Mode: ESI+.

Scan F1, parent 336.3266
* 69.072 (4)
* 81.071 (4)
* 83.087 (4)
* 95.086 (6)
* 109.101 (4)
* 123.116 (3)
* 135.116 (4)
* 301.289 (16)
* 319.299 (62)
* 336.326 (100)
The ion is C22H42NO+. RT = 233 s.
Peak assignments: 83.087 C6H11+; 95.086 C7H11+; 109.101 C8H13+; 123.116 C9H15+; 135.116 C10H15+; 301.289 C22H37+ (loss of H2O + NH3); 319.299 C22H39O+ (loss of NH3); 336.326 C22H42NO+ (precursor)

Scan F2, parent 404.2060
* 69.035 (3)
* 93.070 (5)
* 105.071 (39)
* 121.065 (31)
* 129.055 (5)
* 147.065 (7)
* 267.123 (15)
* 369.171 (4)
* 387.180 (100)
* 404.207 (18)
C22H30NO6+; most likely C22H26O6 as [M+NH4]+. No structure assigned. RT = 40 s.
Possible structures for C22H26O6 [M+NH4]+ (probability): Cc1ccc(C2OC3COC(c4ccc(C)cc4)OC3C(C(O)CO)O2)cc1: 0.47; Cc1cccc(C2OC3COC(c4cccc(C)c4)OC3C(C(O)CO)O2)c1: 0.06; Cc1ccccc1C1OC2COC(c3ccccc3C)OC2C(C(O)CO)O1: 0.05; Cc1ccc(C2OCC(C3OC(c4ccc(C)cc4)OC3C(O)CO)O2)cc1: 0.04; not listed: 0.38
Peak assignments: 93.070 C7H9+; 105.071 C8H9+; 121.065 C8H9O+; 129.055 C6H9O3+; 147.065 C6H11O4+; 267.123 C14H19O5+ (loss of C8H11NO); 387.180 C22H27O6+ (loss of NH3); 404.207 C22H30NO6+ (precursor)

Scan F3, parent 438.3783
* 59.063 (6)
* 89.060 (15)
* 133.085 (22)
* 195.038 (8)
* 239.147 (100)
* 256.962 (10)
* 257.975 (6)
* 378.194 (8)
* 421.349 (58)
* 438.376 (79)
C23H52NO6+; most likely C23H48O6 as [M+NH4]+. No structure assigned. RT = 76 s.
Possible structures for C23H48O6 [M+NH4]+ (probability): 2-[2-[2-[2-(2-tridecoxyethoxy)ethoxy]ethoxy]ethoxy]ethanol, CCCCCCCCCCCCCOCCOCCOCCOCCOCCO: 0.20; CCCCCCCCCCCC(C)OCCOCCOCCOCCOCCO (in silico): 0.08; CC(C)CC(C)CCCC(C)CCOCCOCCOCCOCCOCCO: 0.03; not listed: 0.69
Peak assignments: 239.147 C10H23O6+ (loss of C13H29N); 421.349 C23H49O6+ (loss of NH3); 438.376 C23H52NO6+ (precursor)

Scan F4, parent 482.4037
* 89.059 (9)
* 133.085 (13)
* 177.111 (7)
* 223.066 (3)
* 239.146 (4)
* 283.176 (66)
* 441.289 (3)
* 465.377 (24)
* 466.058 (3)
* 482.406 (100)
C25H56NO7+; most likely C25H52O7 as [M+NH4]+. No structure assigned. Likely class: Organooxygen compounds. RT = 256 s.
Possible structures for C25H52O7 [M+NH4]+ (probability): CCCCCCCCCCCCCOCCOCCOCCOCCOCCOCCO: 0.22; CCCCCCCCCCCC(C)OCCOCCOCCOCCOCCOCCO (in silico): 0.10; not listed: 0.68
Peak assignments: 283.176 C12H27O7+ (loss of C13H29N); 465.377 C25H53O7+ (loss of NH3); 482.406 C25H56NO7+ (precursor)

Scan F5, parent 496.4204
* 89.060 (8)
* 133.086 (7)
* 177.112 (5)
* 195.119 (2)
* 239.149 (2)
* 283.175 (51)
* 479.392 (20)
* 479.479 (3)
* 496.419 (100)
C26H58NO7+; most likely C26H54O7 as [M+NH4]+. No structure assigned. RT = 143 s.
Possible structures for C26H54O7 [M+NH4]+ (probability): 3,6,9,12,15,18-Hexaoxadotriacontan-1-ol, CCCCCCCCCCCCCCOCCOCCOCCOCCOCCOCCO: 0.30; CCCCCCCCCCCCC(C)OCCOCCOCCOCCOCCOCCO (in silico): 0.07; not listed: 0.63
Peak assignments: 239.149 C10H23O6+; 283.175 C12H27O7+; 479.392 C26H55O7+ (loss of NH3); 496.419 C26H58NO7+ (precursor)

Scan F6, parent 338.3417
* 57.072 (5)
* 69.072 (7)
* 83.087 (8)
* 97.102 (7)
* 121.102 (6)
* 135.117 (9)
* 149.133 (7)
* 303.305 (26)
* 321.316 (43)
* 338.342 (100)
The ion is C22H44NO+. Likely class: Fatty Acyls. RT = 272 s.
Peak assignments: 97.102 C7H13+; 121.102 C9H13+; 135.117 C10H15+; 149.133 C11H17+ (loss of C11H27NO); 303.305 C22H39+ (loss of H2O + NH3); 321.316 C22H41O+ (loss of NH3); 338.342 C22H44NO+ (precursor)

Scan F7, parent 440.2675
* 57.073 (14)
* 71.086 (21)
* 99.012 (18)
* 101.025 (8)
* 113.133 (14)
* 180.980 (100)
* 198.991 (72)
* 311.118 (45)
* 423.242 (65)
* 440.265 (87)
[M+NH4]+ of C20H38O7S. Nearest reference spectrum Docusate, CCCCC(CC)COC(=O)CC(C(=O)OCC(CC)CCCC)S(=O)(=O)O; the fit is partial, so an isomer is as likely. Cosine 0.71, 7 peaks. RT = 66 s.
Peak assignments: 71.086 C5H11+; 180.980 C4H5O6S+; 198.991 C4H7O7S+; 440.265 C20H42NO7S+ (precursor)

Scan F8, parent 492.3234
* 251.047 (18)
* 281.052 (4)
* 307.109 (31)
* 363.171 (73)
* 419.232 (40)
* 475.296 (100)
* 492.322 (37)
C28H47NO4P+; most likely C28H43O4P as [M+NH4]+. No structure assigned. RT = 81 s.
Possible structures for C28H43O4P [M+NH4]+ (probability): bis(2,4-ditert-butylphenyl) hydrogen phosphate, CC(C)(C)c1ccc(OP(=O)(O)Oc2ccc(C(C)(C)C)cc2C(C)(C)C)c(C(C)(C)C)c1: 0.43; not listed: 0.57
Peak assignments: 307.109 C16H20O4P+ (loss of C12H27N); 363.171 C20H28O4P+ (loss of C8H19N); 419.232 C24H36O4P+ (loss of C4H11N); 475.296 C28H44O4P+ (loss of NH3); 492.322 C28H47NO4P+ (precursor)

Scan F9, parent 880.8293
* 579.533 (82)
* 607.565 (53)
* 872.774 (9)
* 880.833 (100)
triacylglycerol; TG 52:0; C55H106O6; [M+NH4]+. RT = 660 s.
Peak assignments: 579.533 C37H71O4+; 607.565 C39H75O4+; 880.833 C55H110NO6+ (precursor)

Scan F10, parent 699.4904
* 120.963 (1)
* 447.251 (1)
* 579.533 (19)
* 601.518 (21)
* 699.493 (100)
C37H73NaO8P+; most likely C37H73O8P as [M+Na]+. No structure assigned. Likely class: Glycerophospholipids. RT = 517 s.
Peak assignments: 447.251 C22H40O7P+; 579.533 C35H72NaO4+ (loss of C2HO4P); 601.518 C37H70NaO4+ (loss of H3PO4); 699.493 C37H73NaO8P+ (precursor)

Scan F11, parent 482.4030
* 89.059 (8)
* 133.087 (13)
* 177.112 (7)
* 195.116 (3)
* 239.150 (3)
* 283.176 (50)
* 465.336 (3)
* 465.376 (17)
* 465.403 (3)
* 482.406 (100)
C25H56NO7+; most likely C25H52O7 as [M+NH4]+. No structure assigned. Likely class: Organooxygen compounds. RT = 361 s.
Possible structures for C25H52O7 [M+NH4]+ (probability): CCCCCCCCCCCCCOCCOCCOCCOCCOCCOCCO: 0.20; CCCCCCCCCCCC(C)OCCOCCOCCOCCOCCOCCO (in silico): 0.10; not listed: 0.70
Peak assignments: 283.176 C12H27O7+ (loss of C13H29N); 465.376 C25H53O7+ (loss of NH3); 482.406 C25H56NO7+ (precursor)

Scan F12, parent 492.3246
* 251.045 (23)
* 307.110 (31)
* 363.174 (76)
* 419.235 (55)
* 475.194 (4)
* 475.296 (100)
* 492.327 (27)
C28H47NO4P+; most likely C28H43O4P as [M+NH4]+. No structure assigned. RT = 311 s.
Possible structures for C28H43O4P [M+NH4]+ (probability): bis(2,4-ditert-butylphenyl) hydrogen phosphate, CC(C)(C)c1ccc(OP(=O)(O)Oc2ccc(C(C)(C)C)cc2C(C)(C)C)c(C(C)(C)C)c1: 0.43; not listed: 0.57
Peak assignments: 251.045 C12H12O4P+; 307.110 C16H20O4P+ (loss of C12H27N); 363.174 C20H28O4P+ (loss of C8H19N); 419.235 C24H36O4P+ (loss of C4H11N); 475.296 C28H44O4P+ (loss of NH3); 492.327 C28H47NO4P+ (precursor)

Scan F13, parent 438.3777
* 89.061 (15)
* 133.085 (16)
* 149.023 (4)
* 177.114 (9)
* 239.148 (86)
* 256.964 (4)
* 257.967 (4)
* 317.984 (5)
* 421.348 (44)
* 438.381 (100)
C23H52NO6+; most likely C23H48O6 as [M+NH4]+. No structure assigned. Likely class: Organooxygen compounds. RT = 258 s.
Possible structures for C23H48O6 [M+NH4]+ (probability): 2-[2-[2-[2-(2-tridecoxyethoxy)ethoxy]ethoxy]ethoxy]ethanol, CCCCCCCCCCCCCOCCOCCOCCOCCOCCO: 0.20; CCCCCCCCCCCC(C)OCCOCCOCCOCCOCCO (in silico): 0.08; CC(C)CC(C)CCCC(C)CCOCCOCCOCCOCCOCCO: 0.03; not listed: 0.69
Peak assignments: 239.148 C10H23O6+ (loss of C13H29N); 421.348 C23H49O6+ (loss of NH3); 438.381 C23H52NO6+ (precursor)

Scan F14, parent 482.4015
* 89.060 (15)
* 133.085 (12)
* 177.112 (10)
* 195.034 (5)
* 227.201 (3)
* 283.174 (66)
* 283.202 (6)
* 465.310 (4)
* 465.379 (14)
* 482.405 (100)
C25H56NO7+; most likely C25H52O7 as [M+NH4]+. No structure assigned. RT = 59 s.
Possible structures for C25H52O7 [M+NH4]+ (probability): CCCCCCCCCCCCCOCCOCCOCCOCCOCCOCCO: 0.19; CCCCCCCCCCCC(C)OCCOCCOCCOCCOCCOCCO (in silico): 0.10; not listed: 0.71
Peak assignments: 227.201 C14H27O2+; 283.174 C12H27O7+ (loss of C13H29N); 465.379 C25H53O7+ (loss of NH3); 482.405 C25H56NO7+ (precursor)

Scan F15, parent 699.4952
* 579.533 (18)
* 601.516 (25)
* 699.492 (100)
C37H73NaO8P+; most likely C37H73O8P as [M+Na]+. No structure assigned. RT = 803 s.
Peak assignments: 579.533 C35H72NaO4+ (loss of C2HO4P); 601.516 C37H70NaO4+ (loss of H3PO4); 699.492 C37H73NaO8P+ (precursor)

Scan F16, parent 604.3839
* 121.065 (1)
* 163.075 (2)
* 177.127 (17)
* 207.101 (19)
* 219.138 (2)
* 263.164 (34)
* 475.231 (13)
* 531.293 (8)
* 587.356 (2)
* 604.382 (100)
Cc1cc(CCC(=O)OCCOCCOCCOC(=O)CCc2cc(C)c(O)c(C(C)(C)C)c2)cc(C(C)(C)C)c1O or a close isomer (C34H50O8, [M+NH4]+). RT = 1140 s.
Possible structures for C34H50O8 [M+NH4]+ (probability): Cc1cc(CCC(=O)OCCOCCOCCOC(=O)CCc2cc(C)c(O)c(C(C)(C)C)c2)cc(C(C)(C)C)c1O: 0.42; Cc1cc(O)c(C(C)(C)C)cc1CCC(=O)OCCOCCOCCOC(=O)CCc1cc(C(C)(C)C)c(O)cc1C: 0.05; not listed: 0.53
Peak assignments: 121.065 C8H9O+; 163.075 C10H11O2+; 177.127 C12H17O+; 207.101 C12H15O3+; 219.138 C14H19O2+; 263.164 C16H23O3+; 475.231 C26H35O8+ (loss of C8H19N); 531.293 C30H43O8+ (loss of C4H11N); 587.356 C34H51O8+ (loss of NH3); 604.382 C34H54NO8+ (precursor)

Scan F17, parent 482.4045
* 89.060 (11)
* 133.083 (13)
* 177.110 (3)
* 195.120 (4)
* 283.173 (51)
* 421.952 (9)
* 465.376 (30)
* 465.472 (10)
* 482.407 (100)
C25H56NO7+; most likely C25H52O7 as [M+NH4]+. No structure assigned. Likely class: Organooxygen compounds. RT = 460 s.
Possible structures for C25H52O7 [M+NH4]+ (probability): CCCCCCCCCCCCCOCCOCCOCCOCCOCCOCCO: 0.20; CCCCCCCCCCCC(C)OCCOCCOCCOCCOCCOCCO (in silico): 0.10; not listed: 0.70
Peak assignments: 283.173 C12H27O7+ (loss of C13H29N); 465.376 C25H53O7+ (loss of NH3); 482.407 C25H56NO7+ (precursor)

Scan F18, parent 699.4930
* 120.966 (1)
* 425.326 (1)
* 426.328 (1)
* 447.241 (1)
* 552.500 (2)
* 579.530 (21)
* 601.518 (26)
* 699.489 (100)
C37H73NaO8P+; most likely C37H73O8P as [M+Na]+. No structure assigned. RT = 486 s.
Peak assignments: 579.530 C35H72NaO4+ (loss of C2HO4P); 601.518 C37H70NaO4+ (loss of H3PO4); 699.489 C37H73NaO8P+ (precursor)

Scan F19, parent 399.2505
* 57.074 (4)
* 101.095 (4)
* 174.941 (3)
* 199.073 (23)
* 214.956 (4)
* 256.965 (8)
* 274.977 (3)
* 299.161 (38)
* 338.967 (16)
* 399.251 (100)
Tri(butoxyethyl)phosphate, CCCCOCCOP(=O)(OCCOCCCC)OCCOCCCC or a close isomer (C18H39O7P, [M+H]+). Likely class: Organic phosphoric acids and derivatives. RT = 73 s.
Possible structures for C18H39O7P [M+H]+ (probability): Tri(butoxyethyl)phosphate, CCCCOCCOP(=O)(OCCOCCCC)OCCOCCCC: 0.48; not listed: 0.52
Peak assignments: 101.095 C6H13O+; 199.073 C6H16O5P+; 299.161 C12H28O6P+ (loss of C6H12O); 399.251 C18H40O7P+ (precursor)

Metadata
Run type: standard
Method: positive ion mode
Material: lipid standards
Title: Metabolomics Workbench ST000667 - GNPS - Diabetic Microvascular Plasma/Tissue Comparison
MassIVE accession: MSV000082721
